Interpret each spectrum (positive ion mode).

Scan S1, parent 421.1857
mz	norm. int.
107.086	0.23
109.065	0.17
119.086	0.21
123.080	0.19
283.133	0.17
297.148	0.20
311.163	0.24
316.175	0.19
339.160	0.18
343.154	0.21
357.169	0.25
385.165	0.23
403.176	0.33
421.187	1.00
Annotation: Likely formula C22H28O8 ([M+H]+, ion C22H29O8+). tR 5.8 min.
Peak assignments: 421.187 = precursor; 403.176 = C22H27O7+ (H2O lost); 385.165 = C22H25O6+ (2 H2O lost); 357.169 = C21H25O5+ (CH2O2 + H2O lost); 343.154 = C20H23O5+ (C2H6O3 lost); 339.160 = C21H23O4+ (CH6O4 lost); 311.163 = C20H23O3+; 297.148 = C19H21O3+; 283.133 = C18H19O3+; 123.080 = C8H11O+; 119.086 = C9H11+; 109.065 = C7H9O+; 107.086 = C8H11+

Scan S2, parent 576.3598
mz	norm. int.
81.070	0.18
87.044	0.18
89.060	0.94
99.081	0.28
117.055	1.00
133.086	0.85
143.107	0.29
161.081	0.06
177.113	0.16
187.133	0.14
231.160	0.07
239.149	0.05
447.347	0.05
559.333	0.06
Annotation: Likely formula C25H50O13 ([M+NH4]+, ion C25H54NO13+). tR 6.1 min.
Peak assignments: 559.333 = C25H51O13+ (NH3 lost); 239.149 = C10H23O6+; 231.160 = C12H23O4+; 187.133 = C10H19O3+; 177.113 = C8H17O4+; 161.081 = C7H13O4+; 143.107 = C8H15O2+; 133.086 = C6H13O3+; 117.055 = C5H9O3+; 99.081 = C6H11O+; 89.060 = C4H9O2+; 87.044 = C4H7O2+; 81.070 = C6H9+

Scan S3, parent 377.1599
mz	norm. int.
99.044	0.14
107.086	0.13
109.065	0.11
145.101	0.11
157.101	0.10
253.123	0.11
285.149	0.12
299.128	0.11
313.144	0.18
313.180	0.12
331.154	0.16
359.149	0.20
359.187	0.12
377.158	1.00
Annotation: The ion is C20H25O7+. tR 6.0 min.
Peak assignments: 377.158 = precursor; 359.149 = C20H23O6+ (H2O lost); 331.154 = C19H23O5+ (CH2O2 lost); 313.144 = C19H21O4+ (CH2O2 + H2O lost); 299.128 = C18H19O4+ (C2H6O3 lost); 285.149 = C18H21O3+ (C2H4O4 lost); 253.123 = C17H17O2+; 157.101 = C12H13+; 145.101 = C11H13+; 109.065 = C7H9O+; 107.086 = C8H11+; 99.044 = C5H7O2+

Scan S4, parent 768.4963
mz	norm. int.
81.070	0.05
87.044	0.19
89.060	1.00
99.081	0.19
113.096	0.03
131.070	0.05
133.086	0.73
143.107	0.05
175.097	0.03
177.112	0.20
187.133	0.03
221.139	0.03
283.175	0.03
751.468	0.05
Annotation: Likely formula C34H70O17 ([M+NH4]+, ion C34H74NO17+). Likely class: Organooxygen compounds. tR 5.8 min.
Possible structures for C34H70O17 [M+NH4]+ (probability): CCC(CO)(COCCOCCOCCOCCOCCOCCOCCO)COCCOCCOCCOCCOCCOCCOCCO (in silico) (0.07); CCC(COCCOCCOCCOCCO)(COCCOCCOCCOCCOCCO)COCCOCCOCCOCCOCCO (in silico) (0.04); not listed (0.89)
Peak assignments: 751.468 = C34H71O17+ (NH3 lost); 177.112 = C8H17O4+; 143.107 = C8H15O2+; 133.086 = C6H13O3+; 131.070 = C6H11O3+; 99.081 = C6H11O+; 89.060 = C4H9O2+; 87.044 = C4H7O2+; 81.070 = C6H9+

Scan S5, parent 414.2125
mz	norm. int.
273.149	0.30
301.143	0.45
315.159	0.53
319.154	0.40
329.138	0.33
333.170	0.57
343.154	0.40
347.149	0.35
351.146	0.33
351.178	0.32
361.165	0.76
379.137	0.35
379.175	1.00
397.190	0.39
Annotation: Likely formula C20H28O8 ([M+NH4]+, ion C20H32NO8+). tR 6.0 min.
Peak assignments: 379.175 = C20H27O7+ (H2O + NH3 lost); 361.165 = C20H25O6+ (2 H2O + NH3 lost); 347.149 = C19H23O6+ (CH9NO2 lost); 343.154 = C20H23O5+ (H9NO3 lost); 333.170 = C19H25O5+ (CH7NO3 lost); 329.138 = C19H21O5+ (CH11NO3 lost); 319.154 = C18H23O5+ (C2H9NO3 lost); 315.159 = C19H23O4+ (CH9NO4 lost); 301.143 = C18H21O4+; 273.149 = C17H21O3+

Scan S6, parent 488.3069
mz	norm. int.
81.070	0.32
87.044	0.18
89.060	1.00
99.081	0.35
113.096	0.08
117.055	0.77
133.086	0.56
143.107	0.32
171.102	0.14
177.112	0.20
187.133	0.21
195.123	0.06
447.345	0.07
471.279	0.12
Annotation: Likely formula C21H42O11 ([M+NH4]+, ion C21H46NO11+). tR 5.8 min.
Peak assignments: 471.279 = C21H43O11+ (NH3 lost); 195.123 = C8H19O5+; 187.133 = C10H19O3+; 177.112 = C8H17O4+; 171.102 = C9H15O3+; 143.107 = C8H15O2+; 133.086 = C6H13O3+; 117.055 = C5H9O3+; 113.096 = C7H13O+; 99.081 = C6H11O+; 89.060 = C4H9O2+; 87.044 = C4H7O2+; 81.070 = C6H9+

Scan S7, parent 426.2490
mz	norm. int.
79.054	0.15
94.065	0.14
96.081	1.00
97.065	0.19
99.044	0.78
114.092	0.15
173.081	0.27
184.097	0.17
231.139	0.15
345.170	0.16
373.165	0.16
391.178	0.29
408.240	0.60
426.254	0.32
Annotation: The ion is C22H36NO7+. tR 6.1 min.
Peak assignments: 426.254 = precursor; 408.240 = C22H34NO6+ (H2O lost); 345.170 = C20H25O5+ (C2H11NO2 lost); 231.139 = C15H19O2+; 184.097 = C9H14NO3+; 173.081 = C8H13O4+; 114.092 = C6H12NO+; 99.044 = C5H7O2+; 97.065 = C6H9O+; 96.081 = C6H10N+; 94.065 = C6H8N+; 79.054 = C6H7+

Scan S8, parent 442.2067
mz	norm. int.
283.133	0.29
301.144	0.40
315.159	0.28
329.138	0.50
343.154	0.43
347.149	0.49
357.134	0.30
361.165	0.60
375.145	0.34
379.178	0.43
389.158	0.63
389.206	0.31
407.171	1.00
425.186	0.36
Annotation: The ion is C21H32NO9+. tR 5.9 min.
Peak assignments: 407.171 = C21H27O8+ (H2O + NH3 lost); 389.206 = C18H31NO8+•; 375.145 = C20H23O7+ (CH9NO2 lost); 361.165 = C20H25O6+ (CH7NO3 lost); 357.134 = C20H21O6+ (CH11NO3 lost); 347.149 = C19H23O6+ (C2H9NO3 lost); 343.154 = C20H23O5+ (CH9NO4 lost); 329.138 = C19H21O5+; 315.159 = C19H23O4+; 301.144 = C18H21O4+; 283.133 = C18H19O3+

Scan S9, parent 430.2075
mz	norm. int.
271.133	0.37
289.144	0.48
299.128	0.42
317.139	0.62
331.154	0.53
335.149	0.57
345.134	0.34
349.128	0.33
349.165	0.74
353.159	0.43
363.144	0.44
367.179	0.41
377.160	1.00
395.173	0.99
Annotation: Likely formula C20H28O9 ([M+NH4]+, ion C20H32NO9+). tR 5.8 min.
Peak assignments: 377.160 = C20H25O7+ (2 H2O + NH3 lost); 363.144 = C19H23O7+ (CH9NO2 lost); 353.159 = C18H25O7+ (C2H7NO2 lost); 349.165 = C19H25O6+ (CH7NO3 lost); 349.128 = C18H21O7+ (C2H11NO2 lost); 345.134 = C19H21O6+ (CH11NO3 lost); 335.149 = C18H23O6+ (C2H9NO3 lost); 331.154 = C19H23O5+ (CH9NO4 lost); 317.139 = C18H21O5+; 299.128 = C18H19O4+; 289.144 = C17H21O4+; 271.133 = C17H19O3+

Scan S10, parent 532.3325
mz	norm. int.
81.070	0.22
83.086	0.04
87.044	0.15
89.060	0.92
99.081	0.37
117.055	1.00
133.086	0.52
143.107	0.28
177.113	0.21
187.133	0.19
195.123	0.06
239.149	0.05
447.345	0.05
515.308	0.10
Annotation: Likely formula C23H46O12 ([M+NH4]+, ion C23H50NO12+). tR 6.0 min.
Peak assignments: 515.308 = C23H47O12+ (NH3 lost); 239.149 = C10H23O6+; 195.123 = C8H19O5+; 187.133 = C10H19O3+; 177.113 = C8H17O4+; 143.107 = C8H15O2+; 133.086 = C6H13O3+; 117.055 = C5H9O3+; 99.081 = C6H11O+; 89.060 = C4H9O2+; 87.044 = C4H7O2+; 83.086 = C6H11+; 81.070 = C6H9+

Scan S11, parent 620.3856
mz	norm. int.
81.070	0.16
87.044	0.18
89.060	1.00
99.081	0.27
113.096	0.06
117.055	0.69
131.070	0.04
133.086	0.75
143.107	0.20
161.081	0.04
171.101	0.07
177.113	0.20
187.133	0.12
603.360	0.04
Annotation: Likely formula C27H54O14 ([M+NH4]+, ion C27H58NO14+). tR 6.2 min.
Peak assignments: 603.360 = C27H55O14+ (NH3 lost); 187.133 = C10H19O3+; 177.113 = C8H17O4+; 171.101 = C9H15O3+; 161.081 = C7H13O4+; 143.107 = C8H15O2+; 133.086 = C6H13O3+; 117.055 = C5H9O3+; 113.096 = C7H13O+; 99.081 = C6H11O+; 89.060 = C4H9O2+; 87.044 = C4H7O2+; 81.070 = C6H9+

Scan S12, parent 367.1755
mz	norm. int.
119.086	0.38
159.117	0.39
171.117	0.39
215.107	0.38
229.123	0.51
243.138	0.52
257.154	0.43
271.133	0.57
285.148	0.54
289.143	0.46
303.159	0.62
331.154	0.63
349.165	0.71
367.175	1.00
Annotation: The ion is C19H27O7+. tR 6.0 min.
Peak assignments: 367.175 = precursor; 349.165 = C19H25O6+ (H2O lost); 331.154 = C19H23O5+ (2 H2O lost); 303.159 = C18H23O4+ (CH2O2 + H2O lost); 289.143 = C17H21O4+ (C2H6O3 lost); 285.148 = C18H21O3+ (CH6O4 lost); 271.133 = C17H19O3+ (C2H8O4 lost); 257.154 = C17H21O2+; 243.138 = C16H19O2+; 229.123 = C15H17O2+; 215.107 = C14H15O2+; 171.117 = C13H15+; 159.117 = C12H15+; 119.086 = C9H11+

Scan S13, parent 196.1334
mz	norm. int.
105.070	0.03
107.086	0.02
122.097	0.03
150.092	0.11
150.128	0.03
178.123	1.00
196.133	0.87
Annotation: The ion is C11H18NO2+. tR 6.0 min.
Peak assignments: 196.133 = precursor; 178.123 = C11H16NO+ (H2O lost); 150.092 = C9H12NO+ (C2H6O lost)

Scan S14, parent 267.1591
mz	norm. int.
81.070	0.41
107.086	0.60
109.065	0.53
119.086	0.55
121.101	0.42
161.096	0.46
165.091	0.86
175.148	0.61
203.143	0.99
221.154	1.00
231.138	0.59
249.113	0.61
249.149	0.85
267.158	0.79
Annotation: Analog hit: Damsin | C=C1C(=O)OC2C1CCC(C)C1CCC(=O)C12C | [M+H]+ | delta +18.0106 | +H2O. That gives C15H23O4+. Reads as water added: a hydrated form, or a less dehydrated ion of the same compound. The scaffold is a hypothesis. tR 5.8 min.
Peak assignments: 267.158 = precursor; 249.149 = C15H21O3+ (H2O lost); 231.138 = C15H19O2+ (2 H2O lost); 221.154 = C14H21O2+ (CH2O2 lost); 203.143 = C14H19O+ (CH2O2 + H2O lost); 175.148 = C13H19+ (C2H4O4 lost); 165.091 = C10H13O2+; 161.096 = C11H13O+; 121.101 = C9H13+; 119.086 = C9H11+; 109.065 = C7H9O+; 107.086 = C8H11+; 81.070 = C6H9+

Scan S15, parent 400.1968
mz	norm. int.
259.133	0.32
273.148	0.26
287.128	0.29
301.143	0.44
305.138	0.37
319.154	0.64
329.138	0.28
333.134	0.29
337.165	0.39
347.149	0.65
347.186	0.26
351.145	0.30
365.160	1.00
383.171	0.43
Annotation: Likely formula C19H26O8 ([M+NH4]+, ion C19H30NO8+). tR 5.8 min.
Peak assignments: 383.171 = C19H27O8+ (NH3 lost); 365.160 = C19H25O7+ (H2O + NH3 lost); 351.145 = C18H23O7+ (CH7NO lost); 347.149 = C19H23O6+ (2 H2O + NH3 lost); 337.165 = C18H25O6+ (CH5NO2 lost); 333.134 = C18H21O6+ (CH9NO2 lost); 329.138 = C19H21O5+ (H9NO3 lost); 319.154 = C18H23O5+ (CH7NO3 lost); 305.138 = C17H21O5+ (C2H9NO3 lost); 301.143 = C18H21O4+ (CH9NO4 lost); 287.128 = C17H19O4+; 273.148 = C17H21O3+; 259.133 = C16H19O3+

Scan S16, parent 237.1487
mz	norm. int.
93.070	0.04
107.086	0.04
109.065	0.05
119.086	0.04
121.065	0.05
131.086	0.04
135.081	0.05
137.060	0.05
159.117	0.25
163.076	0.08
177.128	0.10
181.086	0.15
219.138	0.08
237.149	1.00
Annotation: Likely formula C14H20O3 ([M+H]+, ion C14H21O3+). tR 6.1 min.
Peak assignments: 237.149 = precursor; 219.138 = C14H19O2+ (H2O lost); 181.086 = C10H13O3+ (C4H8 lost); 177.128 = C12H17O+ (C2H4O2 lost); 163.076 = C10H11O2+ (C4H10O lost); 159.117 = C12H15+ (C2H6O3 lost); 137.060 = C8H9O2+; 135.081 = C9H11O+; 131.086 = C10H11+; 121.065 = C8H9O+; 119.086 = C9H11+; 109.065 = C7H9O+; 107.086 = C8H11+; 93.070 = C7H9+

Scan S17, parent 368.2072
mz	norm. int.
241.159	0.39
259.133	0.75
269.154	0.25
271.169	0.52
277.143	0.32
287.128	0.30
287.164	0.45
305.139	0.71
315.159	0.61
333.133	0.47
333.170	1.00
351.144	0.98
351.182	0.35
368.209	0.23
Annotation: Likely formula C19H26O6 ([M+NH4]+, ion C19H30NO6+). tR 5.9 min.
Peak assignments: 368.209 = precursor; 351.182 = C19H27O6+ (NH3 lost); 333.170 = C19H25O5+ (H2O + NH3 lost); 315.159 = C19H23O4+ (2 H2O + NH3 lost); 305.139 = C17H21O5+ (C2H9NO lost); 287.164 = C18H23O3+ (CH7NO3 lost); 287.128 = C17H19O4+ (C2H11NO2 lost); 277.143 = C16H21O4+ (C3H9NO2 lost); 271.169 = C18H23O2+ (CH7NO4 lost); 269.154 = C18H21O2+ (CH9NO4 lost); 259.133 = C16H19O3+; 241.159 = C17H21O+

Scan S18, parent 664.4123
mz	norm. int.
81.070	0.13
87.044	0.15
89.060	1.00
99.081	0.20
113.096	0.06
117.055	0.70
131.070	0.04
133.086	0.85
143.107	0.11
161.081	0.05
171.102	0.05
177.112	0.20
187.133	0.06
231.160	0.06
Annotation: Likely formula C29H58O15 ([M+NH4]+, ion C29H62NO15+). tR 6.3 min.
Peak assignments: 231.160 = C12H23O4+; 187.133 = C10H19O3+; 177.112 = C8H17O4+; 171.102 = C9H15O3+; 161.081 = C7H13O4+; 143.107 = C8H15O2+; 133.086 = C6H13O3+; 131.070 = C6H11O3+; 117.055 = C5H9O3+; 113.096 = C7H13O+; 99.081 = C6H11O+; 89.060 = C4H9O2+; 87.044 = C4H7O2+; 81.070 = C6H9+

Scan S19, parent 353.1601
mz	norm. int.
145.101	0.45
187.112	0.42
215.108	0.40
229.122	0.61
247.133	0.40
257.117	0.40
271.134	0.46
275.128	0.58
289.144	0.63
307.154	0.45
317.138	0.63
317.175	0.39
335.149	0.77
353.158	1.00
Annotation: The ion is C18H25O7+. tR 5.9 min.
Peak assignments: 353.158 = precursor; 335.149 = C18H23O6+ (H2O lost); 317.138 = C18H21O5+ (2 H2O lost); 307.154 = C17H23O5+ (CH2O2 lost); 289.144 = C17H21O4+ (CH2O2 + H2O lost); 275.128 = C16H19O4+ (C2H6O3 lost); 271.134 = C17H19O3+ (CH6O4 lost); 257.117 = C16H17O3+ (C2H8O4 lost); 247.133 = C15H19O3+; 229.122 = C15H17O2+; 215.108 = C14H15O2+; 187.112 = C13H15O+; 145.101 = C11H13+

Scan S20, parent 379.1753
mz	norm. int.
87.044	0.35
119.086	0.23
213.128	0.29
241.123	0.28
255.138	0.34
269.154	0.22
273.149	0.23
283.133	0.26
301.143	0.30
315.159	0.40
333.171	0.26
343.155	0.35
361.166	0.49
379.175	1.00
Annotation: The ion is C20H27O7+. tR 6.3 min.
Peak assignments: 379.175 = precursor; 361.166 = C20H25O6+ (H2O lost); 343.155 = C20H23O5+ (2 H2O lost); 333.171 = C19H25O5+ (CH2O2 lost); 315.159 = C19H23O4+ (CH2O2 + H2O lost); 301.143 = C18H21O4+ (C2H6O3 lost); 283.133 = C18H19O3+ (C2H8O4 lost); 273.149 = C17H21O3+; 269.154 = C18H21O2+; 255.138 = C17H19O2+; 241.123 = C16H17O2+; 213.128 = C15H17O+; 119.086 = C9H11+; 87.044 = C4H7O2+

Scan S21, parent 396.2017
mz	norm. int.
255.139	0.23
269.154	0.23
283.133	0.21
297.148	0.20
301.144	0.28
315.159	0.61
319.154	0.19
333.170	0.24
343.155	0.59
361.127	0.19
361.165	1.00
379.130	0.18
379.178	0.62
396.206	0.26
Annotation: Likely formula C20H26O7 ([M+NH4]+, ion C20H30NO7+). tR 6.0 min.
Peak assignments: 396.206 = precursor; 361.165 = C20H25O6+ (H2O + NH3 lost); 343.155 = C20H23O5+ (2 H2O + NH3 lost); 333.170 = C19H25O5+ (CH5NO2 lost); 319.154 = C18H23O5+ (C2H7NO2 lost); 315.159 = C19H23O4+ (CH7NO3 lost); 301.144 = C18H21O4+ (C2H9NO3 lost); 297.148 = C19H21O3+ (CH9NO4 lost); 283.133 = C18H19O3+; 269.154 = C18H21O2+; 255.139 = C17H19O2+

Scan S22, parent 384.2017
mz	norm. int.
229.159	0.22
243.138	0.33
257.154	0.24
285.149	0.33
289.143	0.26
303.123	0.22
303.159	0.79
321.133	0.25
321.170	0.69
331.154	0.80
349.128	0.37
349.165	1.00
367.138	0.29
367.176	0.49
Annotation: Likely formula C19H26O7 ([M+NH4]+, ion C19H30NO7+). tR 6.1 min.
Peak assignments: 367.176 = C19H27O7+ (NH3 lost); 349.165 = C19H25O6+ (H2O + NH3 lost); 331.154 = C19H23O5+ (2 H2O + NH3 lost); 321.170 = C18H25O5+ (CH5NO2 lost); 321.133 = C17H21O6+ (C2H9NO lost); 303.159 = C18H23O4+ (CH7NO3 lost); 303.123 = C17H19O5+ (C2H11NO2 lost); 289.143 = C17H21O4+ (C2H9NO3 lost); 285.149 = C18H21O3+ (CH9NO4 lost); 257.154 = C17H21O2+; 243.138 = C16H19O2+; 229.159 = C16H21O+

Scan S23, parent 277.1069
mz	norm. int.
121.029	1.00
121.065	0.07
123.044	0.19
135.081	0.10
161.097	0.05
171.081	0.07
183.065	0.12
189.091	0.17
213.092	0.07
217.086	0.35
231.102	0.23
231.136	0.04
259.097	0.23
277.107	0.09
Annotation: Likely formula C15H16O5 ([M+H]+, ion C15H17O5+). tR 5.8 min.
Peak assignments: 277.107 = precursor; 259.097 = C15H15O4+ (H2O lost); 231.102 = C14H15O3+ (CH2O2 lost); 217.086 = C13H13O3+ (C2H4O2 lost); 213.092 = C14H13O2+ (CH2O2 + H2O lost); 189.091 = C12H13O2+ (C3H4O3 lost); 183.065 = C9H11O4+ (C6H6O lost); 171.081 = C12H11O+; 161.097 = C11H13O+; 135.081 = C9H11O+; 123.044 = C7H7O2+; 121.065 = C8H9O+; 121.029 = C7H5O2+

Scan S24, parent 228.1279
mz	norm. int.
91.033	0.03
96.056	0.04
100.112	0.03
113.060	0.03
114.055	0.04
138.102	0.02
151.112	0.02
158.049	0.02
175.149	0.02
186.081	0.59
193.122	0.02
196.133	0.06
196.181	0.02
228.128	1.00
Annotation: Tentative: Ametryn (C9H17N5S, [M+H]+), c1(SC)nc(NCC)nc(NC(C)C)n1, or a close isomer. Compound class: Triazines. tR 6.3 min.
Peak assignments: 228.128 = precursor; 186.081 = C6H12N5S+ (C3H6 lost); 138.102 = C7H12N3+ (C2H6N2S lost); 96.056 = C4H6N3+; 91.033 = C2H7N2S+

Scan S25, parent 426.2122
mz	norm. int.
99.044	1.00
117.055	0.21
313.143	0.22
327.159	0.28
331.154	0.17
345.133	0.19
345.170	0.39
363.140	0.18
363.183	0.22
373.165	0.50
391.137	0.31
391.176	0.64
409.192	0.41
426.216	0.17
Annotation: Likely formula C21H28O8 ([M+NH4]+, ion C21H32NO8+). tR 5.9 min.
Peak assignments: 426.216 = precursor; 391.176 = C21H27O7+ (H2O + NH3 lost); 373.165 = C21H25O6+ (2 H2O + NH3 lost); 345.170 = C20H25O5+ (CH7NO3 lost); 345.133 = C19H21O6+ (C2H11NO2 lost); 331.154 = C19H23O5+ (C2H9NO3 lost); 327.159 = C20H23O4+ (CH9NO4 lost); 313.143 = C19H21O4+; 117.055 = C5H9O3+; 99.044 = C5H7O2+

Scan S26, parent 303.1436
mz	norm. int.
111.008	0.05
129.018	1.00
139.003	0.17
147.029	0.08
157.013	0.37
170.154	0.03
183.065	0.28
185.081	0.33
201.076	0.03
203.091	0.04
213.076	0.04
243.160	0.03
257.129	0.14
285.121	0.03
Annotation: The ion is C14H23O7+. Likely class: Carboxylic acids and derivatives. tR 5.9 min.
Peak assignments: 203.091 = C9H15O5+; 185.081 = C9H13O4+; 183.065 = C9H11O4+; 157.013 = C6H5O5+; 147.029 = C5H7O5+; 129.018 = C5H5O4+; 111.008 = C5H3O3+

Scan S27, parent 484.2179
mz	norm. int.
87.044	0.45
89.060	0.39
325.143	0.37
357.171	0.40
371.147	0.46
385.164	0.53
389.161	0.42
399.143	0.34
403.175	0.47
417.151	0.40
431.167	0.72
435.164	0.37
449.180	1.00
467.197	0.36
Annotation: Likely formula C23H30O10 ([M+NH4]+, ion C23H34NO10+). tR 5.9 min.
Peak assignments: 449.180 = C23H29O9+ (H2O + NH3 lost); 435.164 = C22H27O9+ (CH7NO lost); 403.175 = C22H27O7+ (CH7NO3 lost); 399.143 = C22H23O7+ (CH11NO3 lost); 389.161 = C21H25O7+ (C2H9NO3 lost); 385.164 = C22H25O6+ (CH9NO4 lost); 357.171 = C21H25O5+; 325.143 = C20H21O4+; 89.060 = C4H9O2+; 87.044 = C4H7O2+

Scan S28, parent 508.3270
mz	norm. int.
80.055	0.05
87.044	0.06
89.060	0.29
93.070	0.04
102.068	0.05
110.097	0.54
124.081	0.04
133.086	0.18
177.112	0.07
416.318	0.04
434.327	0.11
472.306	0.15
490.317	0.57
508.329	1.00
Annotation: The ion is C28H46NO7+. tR 6.3 min.
Peak assignments: 508.329 = precursor; 490.317 = C28H44NO6+ (H2O lost); 472.306 = C28H42NO5+ (2 H2O lost); 434.327 = C26H44NO4+ (C2H2O3 lost); 416.318 = C26H42NO3+ (C2H4O4 lost); 110.097 = C7H12N+; 93.070 = C7H9+; 87.044 = C4H7O2+

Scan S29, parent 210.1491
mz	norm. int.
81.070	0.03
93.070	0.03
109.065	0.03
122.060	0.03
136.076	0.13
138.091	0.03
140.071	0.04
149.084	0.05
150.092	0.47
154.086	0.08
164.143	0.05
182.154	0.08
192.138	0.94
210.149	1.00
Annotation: Likely formula C12H19NO2 ([M+H]+, ion C12H20NO2+). tR 6.2 min.
Peak assignments: 210.149 = precursor; 192.138 = C12H18NO+ (H2O lost); 182.154 = C11H20NO+ (CO lost); 164.143 = C11H18N+ (CH2O2 lost); 154.086 = C8H12NO2+ (C4H8 lost); 150.092 = C9H12NO+ (C3H8O lost); 140.071 = C7H10NO2+ (C5H10 lost); 136.076 = C8H10NO+ (C4H10O lost)

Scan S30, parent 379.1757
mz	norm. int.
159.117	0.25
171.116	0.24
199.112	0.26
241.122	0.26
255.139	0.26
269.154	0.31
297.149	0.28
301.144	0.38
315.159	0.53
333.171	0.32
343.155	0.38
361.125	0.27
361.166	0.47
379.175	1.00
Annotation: The ion is C20H27O7+. tR 5.7 min.
Peak assignments: 379.175 = precursor; 361.166 = C20H25O6+ (H2O lost); 343.155 = C20H23O5+ (2 H2O lost); 333.171 = C19H25O5+ (CH2O2 lost); 315.159 = C19H23O4+ (CH2O2 + H2O lost); 301.144 = C18H21O4+ (C2H6O3 lost); 297.149 = C19H21O3+ (CH6O4 lost); 269.154 = C18H21O2+; 255.139 = C17H19O2+; 241.122 = C16H17O2+; 199.112 = C14H15O+; 171.116 = C13H15+; 159.117 = C12H15+

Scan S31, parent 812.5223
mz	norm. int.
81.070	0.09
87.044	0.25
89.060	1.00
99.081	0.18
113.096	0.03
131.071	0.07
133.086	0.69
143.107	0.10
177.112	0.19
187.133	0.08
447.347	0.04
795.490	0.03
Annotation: Likely formula C36H74O18 ([M+NH4]+, ion C36H78NO18+). Likely class: Organooxygen compounds. tR 5.9 min.
Possible structures for C36H74O18 [M+NH4]+ (probability): CCC(COCCOCCOCCOCCOCCO)(COCCOCCOCCOCCOCCO)COCCOCCOCCOCCOCCO (0.30); CCC(COCCOCCOCCOCCO)(COCCOCCOCCOCCO)COCCOCCOCCOCCOCCOCCOCCO (in silico) (0.05); CCC(CO)(COCCOCCOCCOCCOCCOCCOCCO)COCCOCCOCCOCCOCCOCCOCCOCCO (in silico) (0.04); not listed (0.61)
Peak assignments: 187.133 = C10H19O3+; 177.112 = C8H17O4+; 143.107 = C8H15O2+; 133.086 = C6H13O3+; 131.071 = C6H11O3+; 99.081 = C6H11O+; 89.060 = C4H9O2+; 87.044 = C4H7O2+; 81.070 = C6H9+

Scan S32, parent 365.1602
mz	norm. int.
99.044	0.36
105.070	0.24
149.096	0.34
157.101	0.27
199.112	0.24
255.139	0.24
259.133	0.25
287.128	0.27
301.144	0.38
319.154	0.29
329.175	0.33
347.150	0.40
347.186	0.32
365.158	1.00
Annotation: The ion is C19H25O7+. tR 6.2 min.
Peak assignments: 365.158 = precursor; 347.150 = C19H23O6+ (H2O lost); 319.154 = C18H23O5+ (CH2O2 lost); 301.144 = C18H21O4+ (CH2O2 + H2O lost); 287.128 = C17H19O4+ (C2H6O3 lost); 259.133 = C16H19O3+; 255.139 = C17H19O2+; 199.112 = C14H15O+; 157.101 = C12H13+; 149.096 = C10H13O+; 105.070 = C8H9+; 99.044 = C5H7O2+

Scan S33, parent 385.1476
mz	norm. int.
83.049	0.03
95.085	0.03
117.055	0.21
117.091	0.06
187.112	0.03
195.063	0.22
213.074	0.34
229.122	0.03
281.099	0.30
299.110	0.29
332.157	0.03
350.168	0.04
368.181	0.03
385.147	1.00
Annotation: Likely formula C16H26O9 ([M+Na]+, ion C16H26NaO9+). tR 6.2 min.
Possible structures for C16H26O9 [M+Na]+ (probability): CC(O)CC(=O)OC(C)CC(=O)OC(C)CC(=O)OC(C)CC(=O)O (0.46); CCC(O)C(=O)OC(CC)C(=O)OC(CC)C(=O)OC(CC)C(=O)O (0.04); not listed (0.50)
Peak assignments: 385.147 = precursor; 299.110 = C12H20NaO7+ (C4H6O2 lost); 281.099 = C12H18NaO6+; 229.122 = C15H17O2+; 213.074 = C8H14NaO5+; 195.063 = C8H12NaO4+; 187.112 = C13H15O+; 117.091 = C6H13O2+; 117.055 = C5H9O3+; 95.085 = C7H11+; 83.049 = C5H7O+

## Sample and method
Study organism: Coral reef
Setting: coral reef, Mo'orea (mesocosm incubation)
Material: seawater exudate (dissolved organic matter)
Project: IIN - Coral Reef Metabolites Moorea
MassIVE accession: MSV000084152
